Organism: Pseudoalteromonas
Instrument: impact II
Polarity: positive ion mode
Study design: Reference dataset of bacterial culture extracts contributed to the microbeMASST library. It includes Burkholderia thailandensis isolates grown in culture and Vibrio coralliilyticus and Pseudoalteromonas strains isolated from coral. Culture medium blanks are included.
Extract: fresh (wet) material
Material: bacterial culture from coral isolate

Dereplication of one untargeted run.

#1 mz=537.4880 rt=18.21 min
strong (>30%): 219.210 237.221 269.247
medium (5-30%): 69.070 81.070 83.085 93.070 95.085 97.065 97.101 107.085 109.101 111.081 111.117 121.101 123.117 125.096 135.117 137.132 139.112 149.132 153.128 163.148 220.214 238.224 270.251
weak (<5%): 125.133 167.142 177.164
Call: Composition C34H65O4+; not identified further. Class: Fatty Acyls. Confidence 0.99.
Peak assignments: 69.070: C5H9+ | 81.070: C6H9+ | 83.085: C6H11+ | 93.070: C7H9+ | 95.085: C7H11+ | 97.065: C6H9O+ | 97.101: C7H13+ | 107.085: C8H11+ | 109.101: C8H13+ | 111.081: C7H11O+ | 111.117: C8H15+ | 121.101: C9H13+ | 123.117: C9H15+ | 125.096: C8H13O+ | 135.117: C10H15+ | 137.132: C10H17+ | 139.112: C9H15O+ | 149.132: C11H17+ | 153.128: C10H17O+ | 163.148: C12H19+ | 167.142: C11H19O+ | 177.164: C13H21+ | 219.210: C16H27+ | 237.221: C16H29O+ | 269.247: C17H33O2+

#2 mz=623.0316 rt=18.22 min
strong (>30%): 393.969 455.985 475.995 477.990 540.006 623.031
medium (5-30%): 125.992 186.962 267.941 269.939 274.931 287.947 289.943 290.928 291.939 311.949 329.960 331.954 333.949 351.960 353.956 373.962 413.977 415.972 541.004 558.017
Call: No annotation.

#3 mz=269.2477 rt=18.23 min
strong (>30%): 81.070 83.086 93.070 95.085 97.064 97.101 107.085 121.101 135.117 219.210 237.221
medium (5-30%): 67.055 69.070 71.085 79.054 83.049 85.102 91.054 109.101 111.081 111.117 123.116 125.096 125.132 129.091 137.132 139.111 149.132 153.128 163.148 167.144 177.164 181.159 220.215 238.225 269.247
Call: Composition C17H33O2+; not identified further. Class: Fatty Acyls. May be an in-source fragment. Confidence 1.00.
Peak assignments: 67.055: C5H7+ | 69.070: C5H9+ | 71.085: C5H11+ (C12H22O2 lost) | 79.054: C6H7+ (C11H26O2 lost) | 81.070: C6H9+ (C11H24O2 lost) | 83.049: C5H7O+ (C12H26O lost) | 83.086: C6H11+ (C11H22O2 lost) | 85.102: C6H13+ (C11H20O2 lost) | 91.054: C7H7+ (C10H26O2 lost) | 93.070: C7H9+ (C10H24O2 lost) | 95.085: C7H11+ (C10H22O2 lost) | 97.064: C6H9O+ (C11H24O lost) | 97.101: C7H13+ (C10H20O2 lost) | 107.085: C8H11+ (C9H22O2 lost) | 109.101: C8H13+ (C9H20O2 lost) | 111.081: C7H11O+ (C10H22O lost) | 111.117: C8H15+ (C9H18O2 lost) | 121.101: C9H13+ (C8H20O2 lost) | 123.116: C9H15+ (C8H18O2 lost) | 125.096: C8H13O+ (C9H20O lost) | 125.132: C9H17+ (C8H16O2 lost) | 129.091: C7H13O2+ (C10H20 lost) | 135.117: C10H15+ (C7H18O2 lost) | 137.132: C10H17+ (C7H16O2 lost) | 139.111: C9H15O+ (C8H18O lost) | 153.128: C10H17O+ (C7H16O lost) | 181.159: C12H21O+ (C5H12O lost) | 219.210: C16H27+ (CH6O2 lost) | 237.221: C16H29O+ (CH4O lost) | 269.247: precursor

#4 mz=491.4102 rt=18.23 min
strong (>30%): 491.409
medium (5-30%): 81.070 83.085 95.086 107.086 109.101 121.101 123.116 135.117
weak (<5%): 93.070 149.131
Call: Ion formula probably C31H55O4+. Confidence 0.62.
Peak assignments: 81.070: C6H9+ | 83.085: C6H11+ | 93.070: C7H9+ | 95.086: C7H11+ | 107.086: C8H11+ | 109.101: C8H13+ | 121.101: C9H13+ | 123.116: C9H15+ | 135.117: C10H15+ | 491.409: precursor

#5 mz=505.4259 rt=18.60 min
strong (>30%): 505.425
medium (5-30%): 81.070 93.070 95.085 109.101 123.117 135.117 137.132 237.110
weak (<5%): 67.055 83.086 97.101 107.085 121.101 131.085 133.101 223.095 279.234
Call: Composition C32H57O4+; not identified further. Confidence 0.99.
Peak assignments: 67.055: C5H7+ | 81.070: C6H9+ | 83.086: C6H11+ | 93.070: C7H9+ | 95.085: C7H11+ | 97.101: C7H13+ | 107.085: C8H11+ | 109.101: C8H13+ | 121.101: C9H13+ | 123.117: C9H15+ | 131.085: C10H11+ | 133.101: C10H13+ | 135.117: C10H15+ | 137.132: C10H17+ | 223.095: C12H15O4+ | 505.425: precursor

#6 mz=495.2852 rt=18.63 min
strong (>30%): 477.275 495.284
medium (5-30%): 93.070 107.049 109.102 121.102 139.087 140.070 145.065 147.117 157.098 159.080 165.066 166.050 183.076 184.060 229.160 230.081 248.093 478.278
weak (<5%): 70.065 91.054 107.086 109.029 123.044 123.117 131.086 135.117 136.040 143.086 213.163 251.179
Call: Likely formula C29H38N2O5 ([M+H]+, ion C29H39N2O5+). Confidence 0.92.
Chance of each structure for C29H38N2O5 [M+H]+: Ikarugamycin epoxide, CCC1C(C)CC2C3CC4C=CC(O)=C5C(=O)NC(CCCNC(=O)C=CCC4C3C3OC3C12)C5=O 0.09 | Xanthobaccin C, CCC1CC2CC3C4CC=CC(=O)NCCCC5NC(=O)C(=C5O)C(=O)C=CC4CC(=O)C3C2C1C 0.09 | not listed 0.82
Peak assignments: 70.065: C4H8N+ | 91.054: C7H7+ | 93.070: C7H9+ | 107.049: C7H7O+ | 107.086: C8H11+ | 109.029: C6H5O2+ | 109.102: C8H13+ | 121.102: C9H13+ | 123.044: C7H7O2+ | 123.117: C9H15+ | 135.117: C10H15+ | 136.040: C7H6NO2+ | 139.087: C7H11N2O+ | 140.070: C7H10NO2+ | 143.086: C11H11+ | 145.065: C10H9O+ | 147.117: C11H15+ | 157.098: C7H13N2O2+ | 159.080: C11H11O+ | 165.066: C8H9N2O2+ | 166.050: C8H8NO3+ | 183.076: C8H11N2O3+ | 184.060: C8H10NO4+ | 213.163: C16H21+ | 230.081: C13H12NO3+ | 248.093: C13H14NO4+ | 251.179: C19H23+ | 477.275: C29H37N2O4+ (H2O lost) | 495.284: precursor

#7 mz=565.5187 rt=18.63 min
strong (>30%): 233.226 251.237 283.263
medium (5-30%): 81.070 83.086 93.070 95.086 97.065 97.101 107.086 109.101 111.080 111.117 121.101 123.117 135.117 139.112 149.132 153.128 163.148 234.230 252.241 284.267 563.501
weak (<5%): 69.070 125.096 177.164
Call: Composition C36H69O4+; not identified further. Class: Fatty Acyls. Confidence 1.00.
Peak assignments: 69.070: C5H9+ | 81.070: C6H9+ | 83.086: C6H11+ | 93.070: C7H9+ | 95.086: C7H11+ | 97.065: C6H9O+ | 97.101: C7H13+ | 107.086: C8H11+ | 109.101: C8H13+ | 111.080: C7H11O+ | 111.117: C8H15+ | 121.101: C9H13+ | 123.117: C9H15+ | 125.096: C8H13O+ | 135.117: C10H15+ | 139.112: C9H15O+ | 149.132: C11H17+ | 153.128: C10H17O+ | 163.148: C12H19+ | 177.164: C13H21+ | 233.226: C17H29+ | 251.237: C17H31O+ | 283.263: C18H35O2+

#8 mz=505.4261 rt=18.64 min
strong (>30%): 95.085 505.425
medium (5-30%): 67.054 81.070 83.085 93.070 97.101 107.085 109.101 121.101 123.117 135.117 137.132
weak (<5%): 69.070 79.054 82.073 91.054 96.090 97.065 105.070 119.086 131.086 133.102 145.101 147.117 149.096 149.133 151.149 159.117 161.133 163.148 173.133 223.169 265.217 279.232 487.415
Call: Composition C32H57O4+; not identified further. Confidence 0.99.
Peak assignments: 67.054: C5H7+ | 69.070: C5H9+ | 79.054: C6H7+ | 81.070: C6H9+ | 83.085: C6H11+ | 91.054: C7H7+ | 93.070: C7H9+ | 95.085: C7H11+ | 97.065: C6H9O+ | 97.101: C7H13+ | 105.070: C8H9+ | 107.085: C8H11+ | 109.101: C8H13+ | 119.086: C9H11+ | 121.101: C9H13+ | 123.117: C9H15+ | 131.086: C10H11+ | 133.102: C10H13+ | 135.117: C10H15+ | 137.132: C10H17+ | 145.101: C11H13+ | 147.117: C11H15+ | 149.096: C10H13O+ | 149.133: C11H17+ | 151.149: C11H19+ | 159.117: C12H15+ | 161.133: C12H17+ | 163.148: C12H19+ | 173.133: C13H17+ | 223.169: C14H23O2+ | 265.217: C17H29O2+ | 279.232: C18H31O2+ | 487.415: C32H55O3+ (H2O lost) | 505.425: precursor
